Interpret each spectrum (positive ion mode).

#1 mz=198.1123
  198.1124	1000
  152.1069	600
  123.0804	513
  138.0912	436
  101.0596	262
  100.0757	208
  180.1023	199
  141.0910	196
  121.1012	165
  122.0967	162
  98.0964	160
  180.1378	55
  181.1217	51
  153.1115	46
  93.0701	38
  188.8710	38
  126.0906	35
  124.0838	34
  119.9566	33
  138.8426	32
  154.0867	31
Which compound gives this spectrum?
Likely formula C10H15NO3 ([M+H]+, ion C10H16NO3+). Confidence 0.72. RT 42 s.
Chance of each structure for C10H15NO3 [M+H]+: 1,6-octadienoylglycine, CC=CCCCC(C=O)=NCC(=O)O: 0.09; none of these: 0.91
Fragment ions: 93.0701 = C7H9+; 98.0964 = C6H12N+; 100.0757 = C5H10NO+ (loss of C5H6O2); 101.0596 = C5H9O2+ (loss of C5H7NO); 121.1012 = C9H13+ (loss of CH3NO3); 122.0967 = C8H12N+ (loss of C2H4O3); 123.0804 = C8H11O+ (loss of C2H5NO2); 126.0906 = C7H12NO+ (loss of C3H4O2); 138.0912 = C8H12NO+ (loss of C2H4O2); 141.0910 = C8H13O2+ (loss of C2H3NO); 152.1069 = C9H14NO+ (loss of CH2O2); 154.0867 = C8H12NO2+ (loss of C2H4O); 180.1023 = C10H14NO2+ (loss of H2O); 198.1124 = C10H16NO3+ (precursor)

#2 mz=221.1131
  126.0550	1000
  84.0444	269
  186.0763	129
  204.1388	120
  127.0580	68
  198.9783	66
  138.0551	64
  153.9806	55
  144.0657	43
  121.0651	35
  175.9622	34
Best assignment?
The ion is C8H17N2O5+. Confidence 1.00. RT 45 s.
Chance of each structure: 2-acetamido-2-deoxy-beta-d-glucosylamine, CC(=O)NC1C(N)OC(CO)C(O)C1O as [M+H]+: 0.22; CC(=O)NC1C2OCC(O2)C(O)C1O as [M+NH4]+: 0.12; CC(=O)NC1C(O)OC2COC1C2O as [M+NH4]+: 0.04; 2-Acetamidoglucal, CC(=O)NC1=COC(CO)C(O)C1O as [M+NH4]+: 0.04; none of these: 0.58
Fragment ions: 84.0444 = C4H6NO+; 126.0550 = C6H8NO2+ (loss of C2H9NO3); 138.0551 = C7H8NO2+ (loss of CH9NO3); 144.0657 = C6H10NO3+ (loss of C2H7NO2); 186.0763 = C8H12NO4+ (loss of H2O + NH3)

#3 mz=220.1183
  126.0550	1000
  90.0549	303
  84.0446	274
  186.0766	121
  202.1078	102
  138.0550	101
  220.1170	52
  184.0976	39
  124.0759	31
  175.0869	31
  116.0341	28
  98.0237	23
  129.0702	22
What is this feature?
Likely formula C9H17NO5 ([M+H]+, ion C9H18NO5+). Confidence 1.00. RT 69 s.
Chance of each structure for C9H17NO5 [M+H]+: pantothenic acid, CC(C)(CO)C(O)C(=O)NCCC(=O)O: 0.30; N-(6-ethyl-2,4,5-trihydroxyoxan-3-yl)acetamide, CCC1OC(O)C(NC(C)=O)C(O)C1O: 0.04; none of these: 0.66
Fragment ions: 84.0446 = C4H6NO+; 90.0549 = C3H8NO2+; 126.0550 = C6H8NO2+ (loss of C3H10O3); 138.0550 = C7H8NO2+ (loss of C2H10O3); 186.0766 = C8H12NO4+ (loss of CH6O); 202.1078 = C9H16NO4+ (loss of H2O); 220.1170 = C9H18NO5+ (precursor)

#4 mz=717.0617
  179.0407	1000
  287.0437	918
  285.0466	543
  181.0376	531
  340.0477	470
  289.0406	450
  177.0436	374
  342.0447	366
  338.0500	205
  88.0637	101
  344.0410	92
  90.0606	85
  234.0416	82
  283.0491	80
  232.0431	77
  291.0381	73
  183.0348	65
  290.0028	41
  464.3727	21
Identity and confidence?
Unknown. RT 81 s.

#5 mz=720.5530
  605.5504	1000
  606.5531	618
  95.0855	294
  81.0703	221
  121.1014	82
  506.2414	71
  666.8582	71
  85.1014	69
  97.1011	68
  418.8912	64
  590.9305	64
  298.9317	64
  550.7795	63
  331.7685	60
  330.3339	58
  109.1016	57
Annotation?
The ion is C39H79NO8P+. Likely class: Glycerophospholipids. Confidence 0.99. RT 196 s.
Fragment ions: 81.0703 = C6H9+; 85.1014 = C6H13+; 95.0855 = C7H11+; 97.1011 = C7H13+; 109.1016 = C8H13+; 121.1014 = C9H13+

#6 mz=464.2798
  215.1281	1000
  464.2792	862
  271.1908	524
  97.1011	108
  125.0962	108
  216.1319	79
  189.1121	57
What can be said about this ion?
Level 4: C29H37NO4 | [M+H]+. RT 210 s.
Fragment ions: 97.1011 = C7H13+; 125.0962 = C8H13O+; 189.1121 = C9H17O4+; 215.1281 = C11H19O4+; 271.1908 = C15H27O4+; 464.2792 = C29H38NO4+ (precursor)

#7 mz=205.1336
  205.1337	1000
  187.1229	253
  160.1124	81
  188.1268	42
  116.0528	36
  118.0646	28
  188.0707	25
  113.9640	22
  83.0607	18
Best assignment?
The ion is C12H17N2O+. Confidence 0.99. RT 219 s.
Fragment ions: 83.0607 = C4H7N2+; 118.0646 = C8H8N+ (loss of C4H9NO); 160.1124 = C11H14N+ (loss of CH3NO); 187.1229 = C12H15N2+ (loss of H2O); 205.1337 = C12H17N2O+ (precursor)

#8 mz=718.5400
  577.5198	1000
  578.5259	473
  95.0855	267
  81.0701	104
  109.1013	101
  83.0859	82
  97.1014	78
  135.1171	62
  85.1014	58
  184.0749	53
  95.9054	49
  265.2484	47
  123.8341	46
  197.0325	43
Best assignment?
The ion is C39H77NO8P+. Likely class: Glycerophospholipids. Confidence 1.00. RT 223 s.
Fragment ions: 81.0701 = C6H9+; 83.0859 = C6H11+; 85.1014 = C6H13+; 95.0855 = C7H11+; 97.1014 = C7H13+; 109.1013 = C8H13+; 135.1171 = C10H15+; 184.0749 = C12H10NO+; 577.5198 = C37H69O4+

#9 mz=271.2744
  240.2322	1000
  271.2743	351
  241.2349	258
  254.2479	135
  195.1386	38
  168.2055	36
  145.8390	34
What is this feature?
Likely formula C16H34N2O ([M+H]+, ion C16H35N2O+). Confidence 1.00. RT 232 s.
Chance of each structure for C16H34N2O [M+H]+: N-[3-(methylamino)propyl]dodecanamide, CCCCCCCCCCCC(=O)NCCCNC: 0.30; N-(3-aminopropyl)-N-methyldodecanamide, CCCCCCCCCCCC(=O)N(C)CCCN: 0.07; none of these: 0.63
Fragment ions: 240.2322 = C15H30NO+ (loss of CH5N); 254.2479 = C16H32NO+ (loss of NH3); 271.2743 = C16H35N2O+ (precursor)

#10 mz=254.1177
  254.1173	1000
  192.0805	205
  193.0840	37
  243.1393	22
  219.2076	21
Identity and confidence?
The ion is C16H16NO2+. Confidence 0.98. RT 238 s.
Chance of each structure for C16H15NO2 [M+H]+: 5-methyl-3,4-diphenyl-4H-1,2-oxazol-5-ol, CC1(O)ON=C(c2ccccc2)C1c1ccccc1: 0.13; none of these: 0.87
Fragment ions: 192.0805 = C14H10N+ (loss of C2H6O2); 254.1173 = C16H16NO2+ (precursor)

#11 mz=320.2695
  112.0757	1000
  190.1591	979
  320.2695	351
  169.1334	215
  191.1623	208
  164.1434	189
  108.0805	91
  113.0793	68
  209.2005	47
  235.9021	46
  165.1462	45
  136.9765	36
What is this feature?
Level 4: C19H33N3O | [M+H]+. RT 245 s.
Fragment ions: 108.0805 = C7H10N+; 112.0757 = C6H10NO+; 164.1434 = C11H18N+; 169.1334 = C9H17N2O+; 190.1591 = C13H20N+; 209.2005 = C13H25N2+; 320.2695 = C19H34N3O+ (precursor)

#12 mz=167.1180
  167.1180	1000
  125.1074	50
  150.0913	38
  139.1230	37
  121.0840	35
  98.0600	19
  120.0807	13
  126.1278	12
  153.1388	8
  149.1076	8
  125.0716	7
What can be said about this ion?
Likely formula C9H14N2O ([M+H]+, ion C9H15N2O+). Confidence 0.72. RT 246 s.
Fragment ions: 98.0600 = C5H8NO+ (loss of C4H7N); 120.0807 = C8H10N+ (loss of CH5NO); 125.0716 = C6H9N2O+ (loss of C3H6); 125.1074 = C7H13N2+ (loss of C2H2O); 139.1230 = C8H15N2+ (loss of CO); 149.1076 = C9H13N2+ (loss of H2O); 150.0913 = C9H12NO+ (loss of NH3); 167.1180 = C9H15N2O+ (precursor)

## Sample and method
Organism: Homo sapiens
Acquired on: Q Exactive
Clinical group: cystic fibrosis
Method: HILIC positive DDA Q Exactive
Extract: methanol, then water/methanol 4:1
Material: sputum
Treatment: tobramycin
Study: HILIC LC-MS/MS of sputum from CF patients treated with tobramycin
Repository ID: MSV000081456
